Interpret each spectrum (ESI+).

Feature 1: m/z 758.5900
758.591/100 "precursor"; 184.073/59; 236.149/40 "C10H22NO5+"; 520.364/31 "C30H50NO6+"; 474.380/21 "C26H52NO6+"; 498.379/8 "C28H52NO6+"; 144.101/8 "C7H14NO2+"; 104.107/3
Assignment: [M+H]+ of DGTS 36:5, C46H79NO7 (rule-based lipid annotation). RT = 22.4 min

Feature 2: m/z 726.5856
726.585/100 "precursor"; 104.107/87 "C5H14NO+"; 361.273/31 "C23H37O3+"; 132.101/25 "C6H14NO2+"; 724.525/23; 364.260/19 "C22H36O4+•"; 685.435/16; 178.107/7 "C7H16NO4+"; 266.283/7 "C18H36N+"; 95.085/6 "C7H11+"
Assignment: Ion C42H80NO8+, likely [M+H]+ of C42H79NO8; structure open. Class: Glycerolipids. Confidence 0.96. RT = 22.6 min

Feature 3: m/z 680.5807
680.580/100 "precursor"; 85.028/81 "C4H5O2+"; 207.174/21 "C14H23O+"; 165.163/18 "C12H21+"; 109.101/11 "C8H13+"; 81.070/5 "C6H9+"
Assignment: Formula only (level 4): C41H74O6, [M+NH4]+. RT = 22.8 min

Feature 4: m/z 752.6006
752.603/100 "precursor"; 104.107/100 "C5H14NO+"; 132.102/35 "C6H14NO2+"; 178.107/8 "C7H16NO4+"; 86.096/4 "C5H12N+"
Assignment: Best ion formula, uncertain: C44H82NO8+. RT = 22.9 min

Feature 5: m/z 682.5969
682.599/100 "precursor"; 85.029/92 "C4H5O2+"; 680.584/17; 144.102/9; 339.255/9; 95.086/8 "C7H11+"; 207.175/5; 109.102/5 "C8H13+"; 165.163/4 "C12H21+"
Assignment: Level 4: C41H80NO6+. RT = 23.1 min

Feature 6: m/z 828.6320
828.632/100 "precursor"; 104.107/97 "C5H14NO+"; 132.101/33 "C6H14NO2+"; 184.073/8
Assignment: Best ion formula, uncertain: C50H86NO8+. RT = 23.2 min

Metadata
Sample origin: Orbicella faveolata
Mass spectrometer: impact II
Preparation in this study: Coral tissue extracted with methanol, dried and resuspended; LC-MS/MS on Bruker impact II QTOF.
Sample: material: coral tissue extract; setting: ECA; time: Summer; treatment: amoxicillin and epoxy
Study: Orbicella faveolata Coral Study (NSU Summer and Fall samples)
